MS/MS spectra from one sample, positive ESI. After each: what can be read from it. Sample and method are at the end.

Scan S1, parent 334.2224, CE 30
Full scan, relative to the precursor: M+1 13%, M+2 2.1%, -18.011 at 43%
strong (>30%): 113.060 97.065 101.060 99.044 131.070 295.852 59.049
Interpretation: Composition C16H32NO6+; not identified further. Observed at 26.9 min.
Peak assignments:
- 59.049 = C3H7O+
- 97.065 = C6H9O+
- 99.044 = C5H7O2+
- 101.060 = C5H9O2+
- 113.060 = C6H9O2+
- 131.070 = C6H11O3+

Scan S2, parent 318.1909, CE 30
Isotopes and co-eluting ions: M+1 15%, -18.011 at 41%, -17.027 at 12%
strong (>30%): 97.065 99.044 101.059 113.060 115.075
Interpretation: Ion formula probably C15H28NO6+. Observed at 26.8 min.
Peak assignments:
- 97.065 = C6H9O+
- 99.044 = C5H7O2+
- 101.059 = C5H9O2+
- 113.060 = C6H9O2+
- 115.075 = C6H11O2+

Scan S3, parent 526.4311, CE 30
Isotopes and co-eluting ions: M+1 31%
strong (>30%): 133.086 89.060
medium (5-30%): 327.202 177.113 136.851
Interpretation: Ion C27H60NO8+, likely [M+NH4]+ of C27H56O8; structure open. Observed at 26.3 min.
Ranked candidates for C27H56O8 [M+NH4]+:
- 19% CCCCCCCCCCCCCOCCOCCOCCOCCOCCOCCOCCO
- 10% CCCCCCCCCCCC(C)OCCOCCOCCOCCOCCOCCOCCO (in silico)
- 71% not listed

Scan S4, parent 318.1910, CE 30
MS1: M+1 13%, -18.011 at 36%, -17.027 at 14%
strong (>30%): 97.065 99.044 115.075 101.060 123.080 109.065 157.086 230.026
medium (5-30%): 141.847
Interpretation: Ion C15H28NO6+, likely [M+NH4]+ of C15H24O6; structure open. Observed at 26.9 min.
Peak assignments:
- 97.065 = C6H9O+
- 99.044 = C5H7O2+
- 101.060 = C5H9O2+
- 109.065 = C7H9O+
- 115.075 = C6H11O2+
- 123.080 = C8H11O+
- 157.086 = C8H13O3+

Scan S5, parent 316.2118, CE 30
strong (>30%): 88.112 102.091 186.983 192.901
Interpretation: Composition C16H30NO5+; not identified further. Observed at 26.4 min.
Peak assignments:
- 88.112 = C5H14N+
- 102.091 = C5H12NO+

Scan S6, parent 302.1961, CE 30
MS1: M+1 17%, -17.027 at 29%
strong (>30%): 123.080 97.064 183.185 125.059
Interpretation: Composition C15H28NO5+; not identified further. Observed at 27.0 min.
Ranked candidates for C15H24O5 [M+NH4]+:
- 18% CC1(C2(C)CC(O)C(O)C23CO3)CCC(CO)=CC1O
- 8% CC1=CC(O)C(C)(C2(C)CC(O)C(O)C23CO3)CC1O
- 74% not listed
Peak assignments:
- 97.064 = C6H9O+
- 123.080 = C8H11O+
- 125.059 = C7H9O2+

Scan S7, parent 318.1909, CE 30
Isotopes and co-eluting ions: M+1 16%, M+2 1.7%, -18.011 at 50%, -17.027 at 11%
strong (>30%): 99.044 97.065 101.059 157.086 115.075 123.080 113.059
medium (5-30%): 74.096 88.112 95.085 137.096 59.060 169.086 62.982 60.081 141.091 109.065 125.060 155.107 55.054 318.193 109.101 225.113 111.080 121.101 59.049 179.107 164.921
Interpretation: Composition C15H28NO6+; not identified further. Observed at 26.5 min.
Peak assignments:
- 55.054 = C4H7+
- 59.049 = C3H7O+
- 95.085 = C7H11+
- 97.065 = C6H9O+
- 99.044 = C5H7O2+
- 101.059 = C5H9O2+
- 109.065 = C7H9O+
- 109.101 = C8H13+
- 111.080 = C7H11O+
- 113.059 = C6H9O2+
- 115.075 = C6H11O2+
- 121.101 = C9H13+
- 123.080 = C8H11O+
- 125.060 = C7H9O2+
- 137.096 = C9H13O+
- 141.091 = C8H13O2+
- 155.107 = C9H15O2+
- 157.086 = C8H13O3+
- 169.086 = C9H13O3+
- 318.193 = C15H28NO6+ (precursor)

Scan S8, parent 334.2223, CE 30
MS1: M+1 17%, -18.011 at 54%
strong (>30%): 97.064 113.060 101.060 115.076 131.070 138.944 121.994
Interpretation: Composition C16H32NO6+; not identified further. Observed at 26.6 min.
Peak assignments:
- 97.064 = C6H9O+
- 101.060 = C5H9O2+
- 113.060 = C6H9O2+
- 115.076 = C6H11O2+
- 131.070 = C6H11O3+

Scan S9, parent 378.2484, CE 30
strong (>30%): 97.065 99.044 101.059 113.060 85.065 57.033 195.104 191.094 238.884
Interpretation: Composition C18H36NO7+; not identified further. Observed at 27.0 min.
Peak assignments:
- 57.033 = C3H5O+
- 85.065 = C5H9O+
- 97.065 = C6H9O+
- 99.044 = C5H7O2+
- 101.059 = C5H9O2+
- 113.060 = C6H9O2+
- 191.094 = C11H13NO2+•
- 195.104 = C14H13N+•

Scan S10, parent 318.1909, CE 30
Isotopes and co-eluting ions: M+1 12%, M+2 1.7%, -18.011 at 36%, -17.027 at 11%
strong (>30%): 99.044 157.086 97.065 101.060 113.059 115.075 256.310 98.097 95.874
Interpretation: Ion C15H28NO6+, likely [M+NH4]+ of C15H24O6; structure open. Observed at 27.0 min.
Peak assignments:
- 97.065 = C6H9O+
- 99.044 = C5H7O2+
- 101.060 = C5H9O2+
- 113.059 = C6H9O2+
- 115.075 = C6H11O2+
- 157.086 = C8H13O3+

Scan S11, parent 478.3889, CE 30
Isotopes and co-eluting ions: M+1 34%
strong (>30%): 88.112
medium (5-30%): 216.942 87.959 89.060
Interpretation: Composition C29H52NO4+; not identified further. Observed at 26.4 min.
Peak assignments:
- 88.112 = C5H14N+

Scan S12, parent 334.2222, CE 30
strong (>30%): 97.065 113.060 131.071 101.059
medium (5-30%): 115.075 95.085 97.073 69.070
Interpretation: Composition C16H32NO6+; not identified further. Observed at 27.0 min.
Peak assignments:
- 69.070 = C5H9+
- 95.085 = C7H11+
- 97.065 = C6H9O+
- 101.059 = C5H9O2+
- 113.060 = C6H9O2+
- 115.075 = C6H11O2+
- 131.071 = C6H11O3+

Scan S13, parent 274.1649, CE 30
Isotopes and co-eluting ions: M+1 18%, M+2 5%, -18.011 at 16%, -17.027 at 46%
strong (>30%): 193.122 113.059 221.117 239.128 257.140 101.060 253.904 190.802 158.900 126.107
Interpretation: Ion C13H24NO5+, likely [M+NH4]+ of C13H20O5; structure open. Observed at 26.9 min.
Peak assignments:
- 101.060 = C5H9O2+
- 113.059 = C6H9O2+
- 193.122 = C12H17O2+
- 221.117 = C13H17O3+
- 239.128 = C13H19O4+

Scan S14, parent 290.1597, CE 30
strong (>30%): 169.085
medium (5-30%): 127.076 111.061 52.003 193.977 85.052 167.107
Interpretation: Composition C13H24NO6+; not identified further. Observed at 26.7 min.
Peak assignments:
- 127.076 = C7H11O2+
- 167.107 = C10H15O2+
- 169.085 = C9H13O3+

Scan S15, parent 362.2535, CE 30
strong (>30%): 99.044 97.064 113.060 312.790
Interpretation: Composition C18H36NO6+; not identified further. Observed at 27.0 min.
Peak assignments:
- 97.064 = C6H9O+
- 99.044 = C5H7O2+
- 113.060 = C6H9O2+

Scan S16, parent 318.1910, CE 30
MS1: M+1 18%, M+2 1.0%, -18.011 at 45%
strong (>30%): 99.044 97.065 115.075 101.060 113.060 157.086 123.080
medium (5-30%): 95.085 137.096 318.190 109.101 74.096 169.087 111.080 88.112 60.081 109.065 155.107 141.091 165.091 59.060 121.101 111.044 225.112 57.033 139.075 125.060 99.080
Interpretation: Composition C15H28NO6+; not identified further. Observed at 26.6 min.
Peak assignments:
- 57.033 = C3H5O+
- 95.085 = C7H11+
- 97.065 = C6H9O+
- 99.044 = C5H7O2+
- 99.080 = C6H11O+
- 101.060 = C5H9O2+
- 109.065 = C7H9O+
- 109.101 = C8H13+
- 111.044 = C6H7O2+
- 111.080 = C7H11O+
- 113.060 = C6H9O2+
- 115.075 = C6H11O2+
- 121.101 = C9H13+
- 123.080 = C8H11O+
- 125.060 = C7H9O2+
- 137.096 = C9H13O+
- 139.075 = C8H11O2+
- 141.091 = C8H13O2+
- 155.107 = C9H15O2+
- 157.086 = C8H13O3+
- 165.091 = C10H13O2+
- 169.087 = C9H13O3+
- 225.112 = C12H17O4+
- 318.190 = C15H28NO6+ (precursor)

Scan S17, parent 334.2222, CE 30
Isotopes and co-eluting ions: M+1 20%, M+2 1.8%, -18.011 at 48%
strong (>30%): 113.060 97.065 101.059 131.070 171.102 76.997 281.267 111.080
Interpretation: Composition C16H32NO6+; not identified further. Observed at 26.7 min.
Peak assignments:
- 97.065 = C6H9O+
- 101.059 = C5H9O2+
- 111.080 = C7H11O+
- 113.060 = C6H9O2+
- 131.070 = C6H11O3+
- 171.102 = C9H15O3+

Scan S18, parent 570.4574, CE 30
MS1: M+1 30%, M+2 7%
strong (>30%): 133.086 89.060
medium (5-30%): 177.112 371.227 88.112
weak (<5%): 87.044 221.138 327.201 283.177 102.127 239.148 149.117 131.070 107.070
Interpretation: Ion C29H64NO9+, likely [M+NH4]+ of C29H60O9; structure open. Observed at 26.3 min.
Ranked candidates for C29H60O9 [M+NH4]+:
- 26% CCCCCCCCCCCC(C)OCCOCCOCCOCCOCCOCCOCCOCCO
- 14% CCCCCCCCCCCCCOCCOCCOCCOCCOCCOCCOCCOCCO
- 4% CCCCCCCCCCC(CC)OCCOCCOCCOCCOCCOCCOCCOCCO (in silico)
- 3% CCCCCCC(CCCCCC)OCCOCCOCCOCCOCCOCCOCCOCCO (in silico)
- 53% not listed
Peak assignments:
- 87.044 = C4H7O2+
- 89.060 = C4H9O2+
- 133.086 = C6H13O3+
- 177.112 = C8H17O4+
- 371.227 = C16H35O9+

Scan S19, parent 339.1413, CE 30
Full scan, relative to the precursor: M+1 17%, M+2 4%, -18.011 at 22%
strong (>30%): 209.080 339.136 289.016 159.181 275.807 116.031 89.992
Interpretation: Unknown. Observed at 26.6 min.

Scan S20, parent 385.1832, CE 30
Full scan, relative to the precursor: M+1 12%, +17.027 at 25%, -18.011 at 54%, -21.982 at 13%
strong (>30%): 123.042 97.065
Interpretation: Ion C17H30NaO8+, likely [M+Na]+ of C17H30O8; structure open. Another ion of the same compound would help confirm this. Observed at 26.7 min.
Peak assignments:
- 97.065 = C6H9O+
- 123.042 = C5H8NaO2+

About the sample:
Species: Caenorhabditis elegans
Mass spectrometer: Thermo Orbitrap ID-X Tribrid
Medium: NGM plates with OP50, 51 mM NaCl
Genotype: wild type
Method: positive mode lipidomics, C18
Material: whole worms (day 1 adults)
Time: day 1 adult
Run details: sample source: C.Elegans tissue
Data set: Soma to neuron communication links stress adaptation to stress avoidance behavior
